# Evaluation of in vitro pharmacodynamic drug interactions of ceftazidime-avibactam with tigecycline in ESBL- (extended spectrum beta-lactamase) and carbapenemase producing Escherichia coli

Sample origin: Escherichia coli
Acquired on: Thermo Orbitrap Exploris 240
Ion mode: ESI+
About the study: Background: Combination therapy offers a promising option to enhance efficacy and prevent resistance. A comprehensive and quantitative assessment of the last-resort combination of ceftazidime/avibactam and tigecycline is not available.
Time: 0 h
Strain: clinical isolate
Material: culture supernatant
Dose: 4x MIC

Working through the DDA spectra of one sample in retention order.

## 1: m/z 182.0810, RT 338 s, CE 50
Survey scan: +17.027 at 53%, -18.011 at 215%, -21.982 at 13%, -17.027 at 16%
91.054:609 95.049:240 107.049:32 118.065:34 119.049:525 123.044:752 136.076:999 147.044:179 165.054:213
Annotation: Putatively Tyrosine (C9H11NO3, [M+H]+): O=C(O)C(N)Cc1ccc(O)cc1.
Peaks:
  m/z 91.054 C7H7+
  m/z 95.049 C6H7O+
  m/z 107.049 C7H7O+
  m/z 118.065 C8H8N+
  m/z 119.049 C8H7O+
  m/z 123.044 C7H7O2+
  m/z 136.076 C8H10NO+
  m/z 147.044 C9H7O2+
  m/z 165.054 C9H9O3+

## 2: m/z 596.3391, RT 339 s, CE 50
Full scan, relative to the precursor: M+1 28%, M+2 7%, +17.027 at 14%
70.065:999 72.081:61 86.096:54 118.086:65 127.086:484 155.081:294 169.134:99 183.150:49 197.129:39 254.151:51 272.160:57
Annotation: Likely formula C27H45N7O8 ([M+H]+, ion C27H46N7O8+). Likely class: Polypeptides. Confidence 0.93.
Structure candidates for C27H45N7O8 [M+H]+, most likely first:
  CC(C)CC(NC(=O)C1CCCN1C(=O)CN)C(=O)NCC(=O)N1CCCC1C(=O)NC(C(=O)NCC(=O)O)C(C)C (in silico) (10%)
  other (90%)
Peaks:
  m/z 70.065 C4H8N+
  m/z 72.081 C4H10N+
  m/z 86.096 C5H12N+
  m/z 118.086 C5H12NO2+
  m/z 127.086 C6H11N2O+
  m/z 155.081 C7H11N2O2+
  m/z 169.134 C9H17N2O+
  m/z 183.150 C10H19N2O+
  m/z 254.151 C12H20N3O3+
  m/z 272.160 C12H22N3O4+

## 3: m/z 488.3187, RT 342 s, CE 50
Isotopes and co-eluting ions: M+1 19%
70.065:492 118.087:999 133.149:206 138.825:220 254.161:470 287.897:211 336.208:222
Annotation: Unknown.

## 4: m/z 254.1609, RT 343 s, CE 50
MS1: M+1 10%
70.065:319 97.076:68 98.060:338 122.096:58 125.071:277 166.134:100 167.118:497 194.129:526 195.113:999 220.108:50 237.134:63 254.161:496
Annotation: Composition C11H20N5O2+; not identified further. Likely class: Carboxylic acids and derivatives. Confidence 1.00.
Peaks:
  m/z 70.065 C4H8N+
  m/z 97.076 C5H9N2+
  m/z 98.060 C5H8NO+
  m/z 122.096 C8H12N+
  m/z 125.071 C6H9N2O+
  m/z 166.134 C9H16N3+
  m/z 167.118 C9H15N2O+
  m/z 194.129 C10H16N3O+
  m/z 195.113 C10H15N2O2+
  m/z 237.134 C11H17N4O2+
  m/z 254.161 C11H20N5O2+ (precursor)

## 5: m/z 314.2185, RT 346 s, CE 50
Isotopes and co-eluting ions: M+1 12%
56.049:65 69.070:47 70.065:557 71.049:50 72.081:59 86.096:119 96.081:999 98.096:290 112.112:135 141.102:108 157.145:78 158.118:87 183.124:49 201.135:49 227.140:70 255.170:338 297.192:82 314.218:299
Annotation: Tentative composition C14H28N5O3+. Confidence 0.87.
Peaks:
  m/z 56.049 C3H6N+
  m/z 69.070 C5H9+
  m/z 70.065 C4H8N+
  m/z 71.049 C4H7O+
  m/z 72.081 C4H10N+
  m/z 86.096 C5H12N+
  m/z 96.081 C6H10N+
  m/z 98.096 C6H12N+
  m/z 112.112 C7H14N+
  m/z 141.102 C7H13N2O+
  m/z 157.145 C7H17N4+
  m/z 158.118 C8H16NO2+
  m/z 183.124 C8H15N4O+
  m/z 201.135 C8H17N4O2+
  m/z 255.170 C13H23N2O3+
  m/z 297.192 C14H25N4O3+
  m/z 314.218 C14H28N5O3+ (precursor)

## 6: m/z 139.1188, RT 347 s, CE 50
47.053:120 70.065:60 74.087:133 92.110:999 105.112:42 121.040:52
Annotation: No annotation.

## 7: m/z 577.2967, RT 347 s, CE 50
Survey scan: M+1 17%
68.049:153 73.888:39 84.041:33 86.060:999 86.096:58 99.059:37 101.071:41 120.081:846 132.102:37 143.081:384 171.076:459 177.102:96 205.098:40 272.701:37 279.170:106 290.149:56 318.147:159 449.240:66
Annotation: Likely formula C27H40N6O8 ([M+H]+, ion C27H41N6O8+). Likely class: Carboxylic acids and derivatives. Confidence 0.99.
Peaks:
  m/z 68.049 C4H6N+
  m/z 86.060 C4H8NO+
  m/z 86.096 C5H12N+
  m/z 101.071 C4H9N2O+
  m/z 120.081 C8H10N+
  m/z 143.081 C6H11N2O2+
  m/z 171.076 C7H11N2O3+
  m/z 177.102 C10H13N2O+
  m/z 279.170 C15H23N2O3+
  m/z 290.149 C15H20N3O3+
  m/z 318.147 C18H22O5+•
  m/z 449.240 C22H33N4O6+

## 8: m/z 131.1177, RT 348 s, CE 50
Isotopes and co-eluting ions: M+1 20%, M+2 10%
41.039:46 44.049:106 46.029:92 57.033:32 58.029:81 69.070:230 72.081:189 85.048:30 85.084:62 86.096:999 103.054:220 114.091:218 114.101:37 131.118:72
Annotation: Unassigned.

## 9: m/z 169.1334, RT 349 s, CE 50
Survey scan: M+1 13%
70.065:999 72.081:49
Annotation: Composition C9H17N2O+; not identified further. Confidence 1.00.
Peaks:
  m/z 70.065 C4H8N+
  m/z 72.081 C4H10N+

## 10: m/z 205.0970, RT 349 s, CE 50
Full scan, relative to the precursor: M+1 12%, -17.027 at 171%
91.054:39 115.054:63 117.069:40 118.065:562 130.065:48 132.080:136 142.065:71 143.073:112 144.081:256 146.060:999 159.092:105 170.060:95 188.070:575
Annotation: [M+H]+ of Tryptophan (C11H12N2O2); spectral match. c1ccc2c(CC(N)C(=O)O)c[nH]c2c1.
Peaks:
  m/z 91.054 C7H7+
  m/z 115.054 C9H7+
  m/z 117.069 C9H9+
  m/z 118.065 C8H8N+ (*c1c[nH]c2ccccc12)
  m/z 130.065 C9H8N+ indolylmethyl (quinolinium)
  m/z 132.080 C9H10N+ (*Cc1c[nH]c2ccccc12)
  m/z 142.065 C10H8N+
  m/z 143.073 C10H9N+•
  m/z 144.081 C10H10N+
  m/z 146.060 C9H8NO+
  m/z 159.092 C10H11N2+ tryptophan immonium
  m/z 170.060 C11H8NO+
  m/z 188.070 C11H10NO2+

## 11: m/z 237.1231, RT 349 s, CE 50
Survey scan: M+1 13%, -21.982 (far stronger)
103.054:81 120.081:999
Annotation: Likely formula C12H16N2O3 ([M+H]+, ion C12H17N2O3+). Confidence 1.00.
Peaks:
  m/z 103.054 C8H7+
  m/z 120.081 C8H10N+

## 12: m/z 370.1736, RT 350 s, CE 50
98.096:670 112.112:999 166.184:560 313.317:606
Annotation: Likely formula C15H29N3O5 ([M+K]+, ion C15H29KN3O5+). Another ion of the same compound would help confirm this. Confidence 0.91.
Peaks:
  m/z 98.096 C6H12N+
  m/z 112.112 C7H14N+

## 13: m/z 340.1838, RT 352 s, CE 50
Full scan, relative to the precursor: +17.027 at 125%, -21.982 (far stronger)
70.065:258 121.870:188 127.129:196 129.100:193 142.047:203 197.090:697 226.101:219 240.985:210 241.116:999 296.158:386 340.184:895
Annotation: Likely formula C14H27N3O5 ([M+Na]+, ion C14H27N3NaO5+). Likely class: Polypeptides. Confidence 0.95.
Structure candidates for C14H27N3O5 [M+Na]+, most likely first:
  Thr-Val-Val, CC(C)C(NC(=O)C(NC(=O)C(N)C(C)O)C(C)C)C(=O)O (30%)
  other (70%)
Peaks:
  m/z 70.065 C4H8N+
  m/z 142.047 C4H9NNaO3+
  m/z 197.090 C7H14N2NaO3+
  m/z 241.116 C9H18N2NaO4+
  m/z 296.158 C12H23N3NaO4+
  m/z 340.184 C14H27N3NaO5+ (precursor)

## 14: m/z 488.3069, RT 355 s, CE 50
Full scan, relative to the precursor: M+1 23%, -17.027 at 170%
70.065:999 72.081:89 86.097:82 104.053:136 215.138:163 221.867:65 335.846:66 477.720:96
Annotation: Composition C22H42N5O7+; not identified further. Another ion of the same compound would help confirm this. Confidence 0.97.
Peaks:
  m/z 70.065 C4H8N+
  m/z 72.081 C4H10N+
  m/z 86.097 C5H12N+
  m/z 215.138 C10H19N2O3+

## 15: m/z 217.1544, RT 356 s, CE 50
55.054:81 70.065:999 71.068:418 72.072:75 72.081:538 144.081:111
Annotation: Composition C10H21N2O3+; not identified further. Confidence 0.99.
Peaks:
  m/z 55.054 C4H7+
  m/z 70.065 C4H8N+
  m/z 72.081 C4H10N+

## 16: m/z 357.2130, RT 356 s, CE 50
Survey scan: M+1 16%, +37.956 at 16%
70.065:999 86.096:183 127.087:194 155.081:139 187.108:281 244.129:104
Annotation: Likely formula C16H28N4O5 ([M+H]+, ion C16H29N4O5+). Likely class: Polypeptides. Confidence 1.00.
Structure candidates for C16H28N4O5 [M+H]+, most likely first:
  CCC(C)C(N)C(=O)NCC(=O)N1CCCC1C(=O)NC(C)C(=O)O (in silico) (20%)
  other (80%)
Peaks:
  m/z 70.065 C4H8N+
  m/z 86.096 C5H12N+
  m/z 127.087 C6H11N2O+
  m/z 155.081 C7H11N2O2+
  m/z 187.108 C8H15N2O3+
  m/z 244.129 C10H18N3O4+

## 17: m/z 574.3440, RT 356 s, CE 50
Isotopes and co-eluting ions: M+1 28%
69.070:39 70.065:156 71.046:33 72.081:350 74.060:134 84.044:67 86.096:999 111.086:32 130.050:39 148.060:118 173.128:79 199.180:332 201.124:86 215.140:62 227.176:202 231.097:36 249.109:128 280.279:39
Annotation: Composition C26H48N5O9+; not identified further. Confidence 0.99.
Peaks:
  m/z 70.065 C4H8N+
  m/z 72.081 C4H10N+
  m/z 74.060 C3H8NO+
  m/z 84.044 C4H6NO+
  m/z 86.096 C5H12N+
  m/z 148.060 C5H10NO4+
  m/z 173.128 C8H17N2O2+
  m/z 199.180 C11H23N2O+
  m/z 201.124 C9H17N2O3+
  m/z 215.140 C10H19N2O3+
  m/z 227.176 C12H23N2O2+

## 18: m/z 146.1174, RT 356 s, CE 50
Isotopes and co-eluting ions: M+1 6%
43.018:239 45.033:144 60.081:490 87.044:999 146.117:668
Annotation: Composition C7H16NO2+; not identified further. Confidence 1.00.
Peaks:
  m/z 43.018 C2H3O+
  m/z 45.033 C2H5O+
  m/z 60.081 C3H10N+
  m/z 87.044 C4H7O2+
  m/z 146.117 C7H16NO2+ (precursor)

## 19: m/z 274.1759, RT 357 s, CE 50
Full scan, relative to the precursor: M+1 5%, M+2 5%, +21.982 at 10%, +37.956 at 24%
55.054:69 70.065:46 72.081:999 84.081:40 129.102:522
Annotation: Likely formula C12H23N3O4 ([M+H]+, ion C12H24N3O4+). Confidence 0.99.
Peaks:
  m/z 55.054 C4H7+
  m/z 70.065 C4H8N+
  m/z 72.081 C4H10N+
  m/z 129.102 C6H13N2O+

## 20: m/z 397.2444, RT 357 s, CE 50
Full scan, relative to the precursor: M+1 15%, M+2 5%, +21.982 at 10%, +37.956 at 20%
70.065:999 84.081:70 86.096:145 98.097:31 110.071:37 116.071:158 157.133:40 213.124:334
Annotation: Likely formula C19H32N4O5 ([M+H]+, ion C19H33N4O5+). Likely class: Polypeptides. Confidence 0.99.
Structure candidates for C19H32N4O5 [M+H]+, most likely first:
  CC(C)CC(N)C(=O)NC(C)C(=O)N1CCCC1C(=O)N1CCCC1C(=O)O (in silico) (5%)
  CC(C)CC(NC(=O)C(C)N)C(=O)N1CCCC1C(=O)N1CCCC1C(=O)O (in silico) (4%)
  CCC(C)C(NC(=O)C(C)N)C(=O)N1CCCC1C(=O)N1CCCC1C(=O)O (in silico) (4%)
  CCC(C)C(N)C(=O)NC(C)C(=O)N1CCCC1C(=O)N1CCCC1C(=O)O (in silico) (3%)
  other (84%)
Peaks:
  m/z 70.065 C4H8N+
  m/z 84.081 C5H10N+
  m/z 86.096 C5H12N+
  m/z 116.071 C5H10NO2+
  m/z 157.133 C8H17N2O+
  m/z 213.124 C10H17N2O3+

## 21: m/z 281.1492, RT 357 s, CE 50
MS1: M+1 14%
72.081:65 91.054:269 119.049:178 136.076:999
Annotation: Level 2: Tyrosyl-Valine | C14H20N2O4 | [M+H]+ | CC(C)C(NC(=O)C(N)Cc1ccc(O)cc1)C(=O)O.
Peaks:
  m/z 72.081 C4H10N+ valine immonium
  m/z 91.054 C7H7+ benzyl/tropylium
  m/z 119.049 C8H7O+
  m/z 136.076 C8H10NO+ tyrosine immonium

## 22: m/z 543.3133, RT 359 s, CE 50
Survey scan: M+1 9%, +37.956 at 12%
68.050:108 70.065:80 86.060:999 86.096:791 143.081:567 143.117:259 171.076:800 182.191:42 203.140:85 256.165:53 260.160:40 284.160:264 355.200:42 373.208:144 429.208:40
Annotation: Likely formula C24H42N6O8 ([M+H]+, ion C24H43N6O8+). Likely class: Carboxylic acids and derivatives. Confidence 0.99.
Peaks:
  m/z 68.050 C4H6N+
  m/z 70.065 C4H8N+
  m/z 86.060 C4H8NO+
  m/z 86.096 C5H12N+
  m/z 143.081 C6H11N2O2+
  m/z 143.117 C7H15N2O+
  m/z 171.076 C7H11N2O3+
  m/z 182.191 C12H24N+
  m/z 256.165 C12H22N3O3+
  m/z 260.160 C11H22N3O4+
  m/z 284.160 C13H22N3O4+
  m/z 355.200 C21H27N2O3+
  m/z 373.208 C16H29N4O6+

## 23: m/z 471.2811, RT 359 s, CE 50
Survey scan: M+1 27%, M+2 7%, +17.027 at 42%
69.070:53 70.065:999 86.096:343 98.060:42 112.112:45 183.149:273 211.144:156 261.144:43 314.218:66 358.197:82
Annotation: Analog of diprotin A (CCC(C)C(N)C(=O)N1CCCC1C(=O)NC(C(=O)O)C(C)CC); mass difference +129.0426, +C5H7NO3. Likely C22H38N4O7, observed as [M+H]+. The link is tentative.
Peaks:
  m/z 69.070 C5H9+
  m/z 70.065 C4H8N+
  m/z 86.096 C5H12N+
  m/z 98.060 C5H8NO+
  m/z 183.149 C10H19N2O+
  m/z 211.144 C11H19N2O2+
  m/z 261.144 C11H21N2O5+
  m/z 358.197 C16H28N3O6+

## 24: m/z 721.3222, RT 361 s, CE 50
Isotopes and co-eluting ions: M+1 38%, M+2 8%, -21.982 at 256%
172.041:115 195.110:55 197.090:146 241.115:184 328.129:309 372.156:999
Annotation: Composition C28H54N6NaO10S2+; not identified further. Likely class: Carboxylic acids and derivatives. Confidence 0.98.
Peaks:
  m/z 172.041 C5H11NNaO2S+
  m/z 195.110 C8H16N2NaO2+
  m/z 197.090 C7H14N2NaO3+

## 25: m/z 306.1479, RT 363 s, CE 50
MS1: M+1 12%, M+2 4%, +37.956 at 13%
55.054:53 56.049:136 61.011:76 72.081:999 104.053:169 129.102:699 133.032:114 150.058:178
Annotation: Likely formula C12H23N3O4S ([M+H]+, ion C12H24N3O4S+). Likely class: Carboxylic acids and derivatives. Confidence 0.99.
Structure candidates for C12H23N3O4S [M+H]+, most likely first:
  Val-Gly-Met, CSCCC(NC(=O)CNC(=O)C(N)C(C)C)C(=O)O (23%)
  Gly-Val-Met, CSCCC(NC(=O)C(NC(=O)CN)C(C)C)C(=O)O (10%)
  other (67%)
Peaks:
  m/z 55.054 C4H7+
  m/z 56.049 C3H6N+
  m/z 61.011 C2H5S+
  m/z 72.081 C4H10N+
  m/z 104.053 C4H10NS+
  m/z 129.102 C6H13N2O+
  m/z 133.032 C5H9O2S+
  m/z 150.058 C5H12NO2S+

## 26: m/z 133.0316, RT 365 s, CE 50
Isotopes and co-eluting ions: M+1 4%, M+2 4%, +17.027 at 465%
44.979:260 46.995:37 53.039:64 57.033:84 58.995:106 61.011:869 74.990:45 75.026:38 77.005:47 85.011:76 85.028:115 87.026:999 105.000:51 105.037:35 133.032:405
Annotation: Composition C5H9O2S+; not identified further. Confidence 1.00.
Peaks:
  m/z 44.979 CHS+
  m/z 53.039 C4H5+
  m/z 57.033 C3H5O+
  m/z 58.995 C2H3S+
  m/z 61.011 C2H5S+
  m/z 74.990 C2H3OS+
  m/z 77.005 C2H5OS+
  m/z 85.011 C4H5S+
  m/z 85.028 C4H5O2+
  m/z 87.026 C4H7S+
  m/z 105.000 C3H5O2S+
  m/z 133.032 C5H9O2S+ (precursor)

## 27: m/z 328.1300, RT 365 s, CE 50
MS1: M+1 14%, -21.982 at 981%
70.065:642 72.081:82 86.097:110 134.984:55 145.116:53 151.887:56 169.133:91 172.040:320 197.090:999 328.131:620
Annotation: Likely formula C12H23N3O4S ([M+Na]+, ion C12H23N3NaO4S+). Confidence 0.98.
Structure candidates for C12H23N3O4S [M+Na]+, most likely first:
  Gly-Val-Met, CSCCC(NC(=O)C(NC(=O)CN)C(C)C)C(=O)O (14%)
  Val-Gly-Met, CSCCC(NC(=O)CNC(=O)C(N)C(C)C)C(=O)O (3%)
  other (83%)
Peaks:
  m/z 70.065 C4H8N+
  m/z 72.081 C4H10N+
  m/z 86.097 C5H12N+
  m/z 169.133 C9H17N2O+
  m/z 197.090 C7H14N2NaO3+
  m/z 328.131 C12H23N3NaO4S+ (precursor)

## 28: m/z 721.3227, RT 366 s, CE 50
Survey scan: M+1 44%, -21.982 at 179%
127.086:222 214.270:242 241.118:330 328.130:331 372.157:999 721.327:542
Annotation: Unassigned.

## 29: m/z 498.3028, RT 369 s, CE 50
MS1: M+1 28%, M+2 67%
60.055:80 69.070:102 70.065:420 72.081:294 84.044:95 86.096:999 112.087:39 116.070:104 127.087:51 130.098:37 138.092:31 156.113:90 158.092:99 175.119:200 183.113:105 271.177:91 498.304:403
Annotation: Composition C22H40N7O6+; not identified further. Likely class: Polypeptides. Confidence 0.97.
Peaks:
  m/z 69.070 C5H9+
  m/z 70.065 C4H8N+
  m/z 72.081 C4H10N+
  m/z 84.044 C4H6NO+
  m/z 86.096 C5H12N+
  m/z 116.070 C5H10NO2+
  m/z 127.087 C6H11N2O+
  m/z 156.113 C7H14N3O+
  m/z 158.092 C6H12N3O2+
  m/z 175.119 C6H15N4O2+
  m/z 183.113 C9H15N2O2+
  m/z 271.177 C12H23N4O3+
  m/z 498.304 C22H40N7O6+ (precursor)
